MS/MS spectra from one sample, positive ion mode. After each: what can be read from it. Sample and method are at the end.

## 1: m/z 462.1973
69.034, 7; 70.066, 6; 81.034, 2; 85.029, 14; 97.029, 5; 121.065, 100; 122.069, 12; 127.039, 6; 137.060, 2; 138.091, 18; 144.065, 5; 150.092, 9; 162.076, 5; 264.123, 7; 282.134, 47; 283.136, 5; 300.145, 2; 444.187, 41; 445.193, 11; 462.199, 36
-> Composition C20H32NO11+; not identified further. Observed at 1.0 min.
Fragment ions: 69.034 = C4H5O+ | 70.066 = C4H8N+ | 85.029 = C4H5O2+ | 97.029 = C5H5O2+ | 121.065 = C8H9O+ | 127.039 = C6H7O3+ | 138.091 = C8H12NO+ | 144.065 = C6H10NO3+ | 150.092 = C9H12NO+ | 162.076 = C6H12NO4+ | 264.123 = C14H18NO4+ | 282.134 = C14H20NO5+ | 444.187 = C20H30NO10+ (H2O lost) | 462.199 = C20H32NO11+ precursor

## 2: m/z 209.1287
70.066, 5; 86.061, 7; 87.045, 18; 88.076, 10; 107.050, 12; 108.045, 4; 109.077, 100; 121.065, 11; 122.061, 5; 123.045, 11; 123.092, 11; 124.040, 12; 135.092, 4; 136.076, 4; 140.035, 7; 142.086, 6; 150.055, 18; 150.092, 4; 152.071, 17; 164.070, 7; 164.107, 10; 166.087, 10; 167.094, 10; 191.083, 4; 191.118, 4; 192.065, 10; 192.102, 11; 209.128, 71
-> Best ion formula, uncertain: C11H17N2O2+. Observed at 1.0 min.
Fragment ions: 70.066 = C4H8N+ | 86.061 = C4H8NO+ | 87.045 = C4H7O2+ | 88.076 = C4H10NO+ | 107.050 = C7H7O+ | 109.077 = C6H9N2+ | 121.065 = C8H9O+ (C3H8N2O lost) | 122.061 = C7H8NO+ (C4H9NO lost) | 123.045 = C7H7O2+ (C4H10N2 lost) | 123.092 = C7H11N2+ (C4H6O2 lost) | 124.040 = C6H6NO2+ (C5H11N lost) | 136.076 = C8H10NO+ (C3H7NO lost) | 142.086 = C7H12NO2+ (C4H5N lost) | 150.055 = C8H8NO2+ (C3H9N lost) | 152.071 = C8H10NO2+ (C3H7N lost) | 164.070 = C9H10NO2+ (C2H7N lost) | 164.107 = C10H14NO+ (CH3NO lost) | 166.087 = C9H12NO2+ (C2H5N lost) | 167.094 = C9H13NO2+• | 209.128 = C11H17N2O2+ precursor

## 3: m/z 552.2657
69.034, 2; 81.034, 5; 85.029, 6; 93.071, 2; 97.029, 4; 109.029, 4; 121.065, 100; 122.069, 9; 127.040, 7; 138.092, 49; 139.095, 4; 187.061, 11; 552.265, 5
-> Best ion formula, uncertain: C24H42NO13+. Observed at 1.0 min.
Fragment ions: 81.034 = C5H5O+ | 85.029 = C4H5O2+ | 109.029 = C6H5O2+ | 121.065 = C8H9O+ | 127.040 = C6H7O3+ | 138.092 = C8H12NO+ | 187.061 = C8H11O5+ | 552.265 = C24H42NO13+ precursor

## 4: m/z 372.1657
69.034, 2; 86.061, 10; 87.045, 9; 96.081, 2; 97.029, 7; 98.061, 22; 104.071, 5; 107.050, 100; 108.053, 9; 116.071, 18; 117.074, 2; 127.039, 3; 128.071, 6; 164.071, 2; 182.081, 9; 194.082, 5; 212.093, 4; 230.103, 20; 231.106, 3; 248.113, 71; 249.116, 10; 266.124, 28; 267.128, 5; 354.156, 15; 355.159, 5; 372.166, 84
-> Composition C17H26NO8+; not identified further. Observed at 1.1 min.
Fragment ions: 86.061 = C4H8NO+ | 87.045 = C4H7O2+ | 97.029 = C5H5O2+ | 98.061 = C5H8NO+ | 104.071 = C4H10NO2+ | 107.050 = C7H7O+ | 116.071 = C5H10NO2+ | 128.071 = C6H10NO2+ | 182.081 = C9H12NO3+ | 194.082 = C10H12NO3+ | 230.103 = C10H16NO5+ | 248.113 = C10H18NO6+ | 266.124 = C10H20NO7+ | 354.156 = C17H24NO7+ (H2O lost) | 372.166 = C17H26NO8+ precursor

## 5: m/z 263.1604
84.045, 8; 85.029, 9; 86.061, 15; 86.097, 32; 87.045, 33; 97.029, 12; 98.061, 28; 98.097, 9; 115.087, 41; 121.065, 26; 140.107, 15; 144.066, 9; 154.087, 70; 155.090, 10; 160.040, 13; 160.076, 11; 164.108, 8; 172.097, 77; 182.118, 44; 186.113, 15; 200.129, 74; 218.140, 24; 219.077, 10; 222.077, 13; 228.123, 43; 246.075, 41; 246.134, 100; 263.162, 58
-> Composition C11H23N2O5+; not identified further. Observed at 1.0 min.
Fragment ions: 84.045 = C4H6NO+ | 85.029 = C4H5O2+ | 86.061 = C4H8NO+ | 86.097 = C5H12N+ | 87.045 = C4H7O2+ | 97.029 = C5H5O2+ | 98.061 = C5H8NO+ | 98.097 = C6H12N+ | 115.087 = C5H11N2O+ | 121.065 = C8H9O+ | 140.107 = C8H14NO+ | 144.066 = C6H10NO3+ | 154.087 = C8H12NO2+ | 160.076 = C10H10NO+ | 164.108 = C10H14NO+ (CH9NO4 lost) | 172.097 = C8H14NO3+ (C3H9NO2 lost) | 182.118 = C10H16NO2+ (CH7NO3 lost) | 186.113 = C9H16NO3+ (C2H7NO2 lost) | 200.129 = C10H18NO3+ (CH5NO2 lost) | 218.140 = C10H20NO4+ (CH3NO lost) | 228.123 = C11H18NO4+ (H2O + NH3 lost) | 246.134 = C11H20NO5+ (NH3 lost) | 263.162 = C11H23N2O5+ precursor

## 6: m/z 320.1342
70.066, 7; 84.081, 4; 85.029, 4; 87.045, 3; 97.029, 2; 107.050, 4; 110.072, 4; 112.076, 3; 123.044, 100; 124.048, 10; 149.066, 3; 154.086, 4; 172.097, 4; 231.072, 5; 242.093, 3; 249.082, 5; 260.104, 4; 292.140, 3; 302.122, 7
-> C13H22NO8+; most likely C13H18O8 as [M+NH4]+. No structure assigned. Likely class: Organooxygen compounds. Observed at 1.0 min.
Candidates for C13H18O8 [M+NH4]+, with the chance of each: salirepin, OCc1cc(O)ccc1OC1OC(CO)C(O)C(O)C1O (0.11) | Calleryanin, OCc1ccc(OC2OC(CO)C(O)C(O)C2O)c(O)c1 (0.04) | something else (0.85)
Fragment ions: 107.050 = C7H7O+ | 123.044 = C7H7O2+

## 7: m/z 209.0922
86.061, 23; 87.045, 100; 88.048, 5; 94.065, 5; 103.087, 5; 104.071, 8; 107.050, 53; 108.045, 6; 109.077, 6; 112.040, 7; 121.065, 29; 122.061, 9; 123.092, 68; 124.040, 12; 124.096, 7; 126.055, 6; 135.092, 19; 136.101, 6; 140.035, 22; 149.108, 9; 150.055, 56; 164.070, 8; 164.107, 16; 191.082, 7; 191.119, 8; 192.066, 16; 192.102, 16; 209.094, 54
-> C10H13N2O3+; most likely C10H12N2O3 as [M+H]+. No structure assigned. Observed at 1.0 min.
Fragment ions: 86.061 = C4H8NO+ | 87.045 = C4H7O2+ | 94.065 = C6H8N+ | 104.071 = C4H10NO2+ | 107.050 = C7H7O+ | 108.045 = C6H6NO+ | 109.077 = C6H9N2+ | 112.040 = C5H6NO2+ (C5H7NO lost) | 121.065 = C8H9O+ (C2H4N2O2 lost) | 122.061 = C7H8NO+ (C3H5NO2 lost) | 123.092 = C7H11N2+ (C3H2O3 lost) | 124.040 = C6H6NO2+ (C4H7NO lost) | 126.055 = C6H8NO2+ (C4H5NO lost) | 135.092 = C8H11N2+ (C2H2O3 lost) | 140.035 = C6H6NO3+ (C4H7N lost) | 150.055 = C8H8NO2+ (C2H5NO lost) | 191.082 = C10H11N2O2+ (H2O lost) | 192.066 = C10H10NO3+ (NH3 lost) | 209.094 = C10H13N2O3+ precursor

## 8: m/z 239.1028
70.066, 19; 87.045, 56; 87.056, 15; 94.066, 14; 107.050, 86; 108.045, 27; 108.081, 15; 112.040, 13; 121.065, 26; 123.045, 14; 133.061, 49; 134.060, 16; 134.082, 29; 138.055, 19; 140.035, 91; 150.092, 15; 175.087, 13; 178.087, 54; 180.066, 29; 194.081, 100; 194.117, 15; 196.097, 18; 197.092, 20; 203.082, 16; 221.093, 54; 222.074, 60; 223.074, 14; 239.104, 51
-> C11H15N2O4+; most likely C11H14N2O4 as [M+H]+. No structure assigned. Observed at 1.0 min.
Fragment ions: 70.066 = C4H8N+ | 87.045 = C4H7O2+ | 87.056 = C3H7N2O+ | 94.066 = C6H8N+ | 107.050 = C7H7O+ | 108.045 = C6H6NO+ | 108.081 = C7H10N+ | 112.040 = C5H6NO2+ | 121.065 = C8H9O+ | 123.045 = C7H7O2+ | 133.061 = C4H9N2O3+ | 134.060 = C8H8NO+ | 134.082 = C5H12NO3+ | 138.055 = C7H8NO2+ | 140.035 = C6H6NO3+ (C5H9NO lost) | 150.092 = C9H12NO+ (C2H3NO3 lost) | 175.087 = C10H11N2O+ (CH2O2 + H2O lost) | 178.087 = C10H12NO2+ (CH3NO2 lost) | 180.066 = C9H10NO3+ (C2H5NO lost) | 194.081 = C10H12NO3+ (CH3NO lost) | 196.097 = C10H14NO3+ (HNCO lost) | 197.092 = C9H13N2O3+ (C2H2O lost) | 203.082 = C11H11N2O2+ (2 H2O lost) | 221.093 = C11H13N2O3+ (H2O lost) | 239.104 = C11H15N2O4+ precursor

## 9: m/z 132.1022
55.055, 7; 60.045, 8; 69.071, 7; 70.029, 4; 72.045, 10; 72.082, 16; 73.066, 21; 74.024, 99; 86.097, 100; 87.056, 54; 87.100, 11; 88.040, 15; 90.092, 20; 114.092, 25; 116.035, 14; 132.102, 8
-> C6H14NO2+; most likely C6H13NO2 as [M+H]+. No structure assigned. Observed at 1.0 min.
Candidates for C6H13NO2 [M+H]+, with the chance of each: Leucine, CC(C)CC(N)C(=O)O (0.36) | Isoleucine, CCC(C)C(N)C(=O)O (0.03) | something else (0.61)
Fragment ions: 55.055 = C4H7+ (C2H7NO2 lost) | 60.045 = C2H6NO+ (C4H8O lost) | 69.071 = C5H9+ (CH5NO2 lost) | 72.045 = C3H6NO+ (C3H8O lost) | 72.082 = C4H10N+ (C2H4O2 lost) | 73.066 = C4H9O+ (C2H5NO lost) | 74.024 = C2H4NO2+ (C4H10 lost) | 86.097 = C5H12N+ (CH2O2 lost) | 88.040 = C3H6NO2+ (C3H8 lost) | 90.092 = C4H12NO+ (C2H2O lost) | 114.092 = C6H12NO+ (H2O lost) | 132.102 = C6H14NO2+ precursor

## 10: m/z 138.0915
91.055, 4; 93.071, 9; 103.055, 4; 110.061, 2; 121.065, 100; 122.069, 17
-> Composition C8H12NO+; not identified further. Observed at 1.0 min.
Fragment ions: 91.055 = C7H7+ (CH5NO lost) | 93.071 = C7H9+ (CH3NO lost) | 121.065 = C8H9O+ (NH3 lost)

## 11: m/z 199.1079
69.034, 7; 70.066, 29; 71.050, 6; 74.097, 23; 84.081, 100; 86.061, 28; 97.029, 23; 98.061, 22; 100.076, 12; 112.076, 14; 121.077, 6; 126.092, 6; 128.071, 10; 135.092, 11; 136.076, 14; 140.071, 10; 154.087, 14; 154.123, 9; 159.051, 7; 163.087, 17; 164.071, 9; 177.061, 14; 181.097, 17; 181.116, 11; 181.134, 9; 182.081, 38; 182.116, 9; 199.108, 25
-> C9H15N2O3+; most likely C9H14N2O3 as [M+H]+. No structure assigned. Observed at 1.0 min.
Fragment ions: 69.034 = C4H5O+ | 70.066 = C4H8N+ | 71.050 = C4H7O+ | 74.097 = C4H12N+ | 84.081 = C5H10N+ | 86.061 = C4H8NO+ | 97.029 = C5H5O2+ | 98.061 = C5H8NO+ | 100.076 = C5H10NO+ (C4H5NO2 lost) | 112.076 = C6H10NO+ (C3H5NO2 lost) | 121.077 = C7H9N2+ (C2H6O3 lost) | 126.092 = C7H12NO+ (C2H3NO2 lost) | 128.071 = C6H10NO2+ (C3H5NO lost) | 135.092 = C8H11N2+ (CH2O2 + H2O lost) | 136.076 = C8H10NO+ (CH5NO2 lost) | 140.071 = C7H10NO2+ (C2H5NO lost) | 154.087 = C8H12NO2+ (CH3NO lost) | 163.087 = C9H11N2O+ (2 H2O lost) | 164.071 = C9H10NO2+ (H2O + NH3 lost) | 181.097 = C9H13N2O2+ (H2O lost) | 182.081 = C9H12NO3+ (NH3 lost) | 199.108 = C9H15N2O3+ precursor

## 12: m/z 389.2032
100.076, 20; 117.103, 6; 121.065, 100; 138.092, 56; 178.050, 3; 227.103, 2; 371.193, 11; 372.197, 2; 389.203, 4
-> Level 4: C16H28N4O7 | [M+H]+. Observed at 1.0 min.
Fragment ions: 100.076 = C5H10NO+ | 117.103 = C5H13N2O+ | 121.065 = C8H9O+ | 138.092 = C8H12NO+ | 371.193 = C16H27N4O6+ (H2O lost) | 389.203 = C16H29N4O7+ precursor

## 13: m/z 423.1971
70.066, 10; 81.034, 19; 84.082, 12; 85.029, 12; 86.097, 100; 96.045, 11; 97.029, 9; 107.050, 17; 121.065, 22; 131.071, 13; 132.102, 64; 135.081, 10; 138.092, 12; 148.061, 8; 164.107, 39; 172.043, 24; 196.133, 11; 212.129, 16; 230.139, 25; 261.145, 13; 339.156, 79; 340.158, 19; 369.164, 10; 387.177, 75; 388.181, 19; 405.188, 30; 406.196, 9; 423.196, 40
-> C17H31N2O10+; most likely C17H30N2O10 as [M+H]+. No structure assigned. Observed at 1.0 min.
Candidates for C17H30N2O10 [M+H]+, with the chance of each: N-Fructosyl isoleucylglutamate, CCC(C)C(NCC1(O)OCC(O)C(O)C1O)C(=O)NC(CCC(=O)O)C(=O)O (0.14) | CC(C)CC(NCC(=O)C(O)C(O)C(O)CO)C(=O)NC(CCC(=O)O)C(=O)O (in silico) (0.10) | something else (0.76)
Fragment ions: 70.066 = C4H8N+ | 81.034 = C5H5O+ | 84.082 = C5H10N+ | 85.029 = C4H5O2+ | 86.097 = C5H12N+ | 96.045 = C5H6NO+ | 97.029 = C5H5O2+ | 107.050 = C7H7O+ | 121.065 = C8H9O+ | 131.071 = C6H11O3+ | 132.102 = C6H14NO2+ | 135.081 = C9H11O+ | 138.092 = C8H12NO+ | 148.061 = C5H10NO4+ | 164.107 = C10H14NO+ | 196.133 = C11H18NO2+ | 212.129 = C11H18NO3+ | 230.139 = C11H20NO4+ | 261.145 = C11H21N2O5+ | 339.156 = C16H23N2O6+ (CH8O4 lost) | 387.177 = C17H27N2O8+ (2 H2O lost) | 405.188 = C17H29N2O9+ (H2O lost) | 423.196 = C17H31N2O10+ precursor

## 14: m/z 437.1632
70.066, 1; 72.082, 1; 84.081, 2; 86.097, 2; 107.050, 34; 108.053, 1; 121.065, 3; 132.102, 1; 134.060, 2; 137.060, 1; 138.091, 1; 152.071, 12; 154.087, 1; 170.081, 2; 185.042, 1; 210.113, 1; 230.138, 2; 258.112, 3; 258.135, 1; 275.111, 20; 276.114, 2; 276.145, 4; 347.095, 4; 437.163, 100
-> C16H30NaO12+; most likely C16H30O12 as [M+Na]+. No structure assigned. Another ion of the same compound would help confirm this. Observed at 1.0 min.
Fragment ions: 107.050 = C7H7O+ | 121.065 = C8H9O+ | 275.111 = C10H20NaO7+ | 347.095 = C12H20NaO10+ (C4H10O2 lost) | 437.163 = C16H30NaO12+ precursor

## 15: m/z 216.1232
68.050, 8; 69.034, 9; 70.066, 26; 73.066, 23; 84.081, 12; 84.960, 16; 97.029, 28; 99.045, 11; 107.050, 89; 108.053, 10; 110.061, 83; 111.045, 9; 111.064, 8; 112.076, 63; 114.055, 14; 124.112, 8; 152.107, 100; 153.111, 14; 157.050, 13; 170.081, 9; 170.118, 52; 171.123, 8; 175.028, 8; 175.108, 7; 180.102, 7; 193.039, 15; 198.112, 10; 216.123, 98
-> Composition C10H18NO4+; not identified further. Observed at 1.0 min.
Fragment ions: 68.050 = C4H6N+ | 69.034 = C4H5O+ | 70.066 = C4H8N+ | 73.066 = C4H9O+ | 84.081 = C5H10N+ | 97.029 = C5H5O2+ | 99.045 = C5H7O2+ | 107.050 = C7H7O+ | 110.061 = C6H8NO+ | 111.045 = C6H7O2+ | 112.076 = C6H10NO+ | 114.055 = C5H8NO2+ | 124.112 = C8H14N+ (C2H4O4 lost) | 152.107 = C9H14NO+ (CH2O2 + H2O lost) | 157.050 = C7H9O4+ (C3H9N lost) | 170.081 = C8H12NO3+ (C2H6O lost) | 170.118 = C9H16NO2+ (CH2O2 lost) | 180.102 = C10H14NO2+ (2 H2O lost) | 216.123 = C10H18NO4+ precursor

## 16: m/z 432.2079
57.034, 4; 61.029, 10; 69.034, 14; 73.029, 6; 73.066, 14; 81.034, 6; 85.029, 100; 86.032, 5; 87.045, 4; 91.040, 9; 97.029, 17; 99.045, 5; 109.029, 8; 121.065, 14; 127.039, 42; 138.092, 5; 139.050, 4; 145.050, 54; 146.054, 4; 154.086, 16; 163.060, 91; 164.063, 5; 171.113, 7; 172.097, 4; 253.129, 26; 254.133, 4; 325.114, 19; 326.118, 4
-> C16H34NO12+; most likely C16H30O12 as [M+NH4]+. No structure assigned. Observed at 1.0 min.
Fragment ions: 61.029 = C2H5O2+ | 69.034 = C4H5O+ | 73.029 = C3H5O2+ | 73.066 = C4H9O+ | 81.034 = C5H5O+ | 85.029 = C4H5O2+ | 87.045 = C4H7O2+ | 91.040 = C3H7O3+ | 97.029 = C5H5O2+ | 99.045 = C5H7O2+ | 109.029 = C6H5O2+ | 121.065 = C8H9O+ | 127.039 = C6H7O3+ | 145.050 = C6H9O4+ | 154.086 = C8H12NO2+ | 163.060 = C6H11O5+ | 172.097 = C8H14NO3+ | 253.129 = C10H21O7+

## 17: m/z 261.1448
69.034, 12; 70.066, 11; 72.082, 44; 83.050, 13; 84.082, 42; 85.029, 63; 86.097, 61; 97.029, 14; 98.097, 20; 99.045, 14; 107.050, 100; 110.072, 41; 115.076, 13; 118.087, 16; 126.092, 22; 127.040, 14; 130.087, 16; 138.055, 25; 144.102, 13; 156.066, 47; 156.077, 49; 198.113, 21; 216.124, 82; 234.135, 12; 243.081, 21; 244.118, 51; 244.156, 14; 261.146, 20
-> Composition C11H21N2O5+; not identified further. Likely class: Carboxylic acids and derivatives. Observed at 1.1 min.
Fragment ions: 69.034 = C4H5O+ | 70.066 = C4H8N+ | 72.082 = C4H10N+ | 83.050 = C5H7O+ | 84.082 = C5H10N+ | 85.029 = C4H5O2+ | 86.097 = C5H12N+ | 97.029 = C5H5O2+ | 98.097 = C6H12N+ | 99.045 = C5H7O2+ | 107.050 = C7H7O+ | 115.076 = C6H11O2+ | 118.087 = C5H12NO2+ | 126.092 = C7H12NO+ | 127.040 = C6H7O3+ | 130.087 = C6H12NO2+ | 138.055 = C7H8NO2+ | 144.102 = C7H14NO2+ | 156.066 = C7H10NO3+ | 198.113 = C10H16NO3+ (CH5NO2 lost) | 216.124 = C10H18NO4+ (CH3NO lost) | 234.135 = C10H20NO5+ (HCN lost) | 261.146 = C11H21N2O5+ precursor

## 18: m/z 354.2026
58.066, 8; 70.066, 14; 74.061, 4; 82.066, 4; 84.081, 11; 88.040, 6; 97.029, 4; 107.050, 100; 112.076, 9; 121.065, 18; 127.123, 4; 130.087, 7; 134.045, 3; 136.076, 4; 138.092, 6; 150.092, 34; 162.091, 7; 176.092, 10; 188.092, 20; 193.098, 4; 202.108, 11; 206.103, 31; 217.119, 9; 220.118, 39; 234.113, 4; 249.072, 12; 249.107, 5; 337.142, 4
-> Best ion formula, uncertain: C17H28N3O5+. Observed at 1.0 min.
Fragment ions: 58.066 = C3H8N+ | 70.066 = C4H8N+ | 74.061 = C3H8NO+ | 84.081 = C5H10N+ | 88.040 = C3H6NO2+ | 107.050 = C7H7O+ | 112.076 = C6H10NO+ | 121.065 = C8H9O+ | 127.123 = C7H15N2+ | 130.087 = C6H12NO2+ | 138.092 = C8H12NO+ | 150.092 = C9H12NO+ | 162.091 = C10H12NO+ | 176.092 = C7H14NO4+ | 188.092 = C8H14NO4+ | 193.098 = C10H13N2O2+ | 202.108 = C9H16NO4+ | 206.103 = C8H16NO5+ | 217.119 = C9H17N2O4+ | 220.118 = C9H18NO5+ | 234.113 = C13H16NO3+

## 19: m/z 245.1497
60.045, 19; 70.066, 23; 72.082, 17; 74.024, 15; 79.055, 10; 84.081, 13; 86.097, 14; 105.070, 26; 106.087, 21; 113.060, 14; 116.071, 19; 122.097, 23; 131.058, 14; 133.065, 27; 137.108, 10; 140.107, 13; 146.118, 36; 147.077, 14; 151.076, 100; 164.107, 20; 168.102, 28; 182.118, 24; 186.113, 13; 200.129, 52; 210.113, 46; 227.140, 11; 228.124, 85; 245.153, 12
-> Composition C11H21N2O4+; not identified further. Observed at 1.0 min.
Fragment ions: 60.045 = C2H6NO+ | 70.066 = C4H8N+ | 72.082 = C4H10N+ | 74.024 = C2H4NO2+ | 79.055 = C6H7+ | 84.081 = C5H10N+ | 86.097 = C5H12N+ | 105.070 = C8H9+ | 106.087 = C4H12NO2+ | 113.060 = C6H9O2+ | 116.071 = C5H10NO2+ | 122.097 = C8H12N+ | 133.065 = C9H9O+ | 137.108 = C8H13N2+ | 140.107 = C8H14NO+ | 146.118 = C7H16NO2+ (C4H5NO2 lost) | 147.077 = C5H11N2O3+ (C6H10O lost) | 151.076 = C9H11O2+ (C2H10N2O2 lost) | 164.107 = C10H14NO+ (CH7NO3 lost) | 168.102 = C9H14NO2+ (C2H7NO2 lost) | 182.118 = C10H16NO2+ (CH5NO2 lost) | 186.113 = C9H16NO3+ (C2H5NO lost) | 200.129 = C10H18NO3+ (CH3NO lost) | 210.113 = C11H16NO3+ (H2O + NH3 lost) | 227.140 = C11H19N2O3+ (H2O lost) | 228.124 = C11H18NO4+ (NH3 lost) | 245.153 = C11H21N2O4+ precursor

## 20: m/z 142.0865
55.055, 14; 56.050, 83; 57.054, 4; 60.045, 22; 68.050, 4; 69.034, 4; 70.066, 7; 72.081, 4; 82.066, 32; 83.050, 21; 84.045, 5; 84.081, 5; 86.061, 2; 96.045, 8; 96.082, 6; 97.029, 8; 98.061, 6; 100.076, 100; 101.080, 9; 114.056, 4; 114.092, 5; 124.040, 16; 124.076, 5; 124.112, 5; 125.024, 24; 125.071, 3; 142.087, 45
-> Composition C7H12NO2+; not identified further. Observed at 1.0 min.
Fragment ions: 55.055 = C4H7+ (C3H5NO2 lost) | 56.050 = C3H6N+ (C4H6O2 lost) | 60.045 = C2H6NO+ (C5H6O lost) | 70.066 = C4H8N+ (C3H4O2 lost) | 82.066 = C5H8N+ (C2H4O2 lost) | 83.050 = C5H7O+ (C2H5NO lost) | 84.045 = C4H6NO+ (C3H6O lost) | 84.081 = C5H10N+ (C2H2O2 lost) | 96.045 = C5H6NO+ (C2H6O lost) | 96.082 = C6H10N+ (CH2O2 lost) | 97.029 = C5H5O2+ (C2H7N lost) | 98.061 = C5H8NO+ (C2H4O lost) | 100.076 = C5H10NO+ (C2H2O lost) | 114.056 = C5H8NO2+ (C2H4 lost) | 114.092 = C6H12NO+ (CO lost) | 124.076 = C7H10NO+ (H2O lost) | 142.087 = C7H12NO2+ precursor

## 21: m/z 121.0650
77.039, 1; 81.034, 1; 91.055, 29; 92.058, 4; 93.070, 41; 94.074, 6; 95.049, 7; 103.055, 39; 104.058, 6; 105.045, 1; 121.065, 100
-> Composition C8H9O+; not identified further. Observed at 1.0 min.
Fragment ions: 91.055 = C7H7+ (CH2O lost) | 93.070 = C7H9+ (CO lost) | 95.049 = C6H7O+ (C2H2 lost) | 103.055 = C8H7+ (H2O lost) | 121.065 = C8H9O+ precursor

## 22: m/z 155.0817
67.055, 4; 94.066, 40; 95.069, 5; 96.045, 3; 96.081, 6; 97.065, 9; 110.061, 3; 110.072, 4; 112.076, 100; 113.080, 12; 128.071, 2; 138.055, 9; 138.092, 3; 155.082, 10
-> C7H11N2O2+; most likely C7H10N2O2 as [M+H]+. No structure assigned. Observed at 1.1 min.
Fragment ions: 94.066 = C6H8N+ (CH3NO2 lost) | 96.081 = C6H10N+ (CHNO2 lost) | 97.065 = C6H9O+ (CH2N2O lost) | 112.076 = C6H10NO+ (HNCO lost) | 138.055 = C7H8NO2+ (NH3 lost) | 155.082 = C7H11N2O2+ precursor

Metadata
Organism or sample type: Cyrtopodium glutiniferum
MS platform: Q Exactive Plus
Study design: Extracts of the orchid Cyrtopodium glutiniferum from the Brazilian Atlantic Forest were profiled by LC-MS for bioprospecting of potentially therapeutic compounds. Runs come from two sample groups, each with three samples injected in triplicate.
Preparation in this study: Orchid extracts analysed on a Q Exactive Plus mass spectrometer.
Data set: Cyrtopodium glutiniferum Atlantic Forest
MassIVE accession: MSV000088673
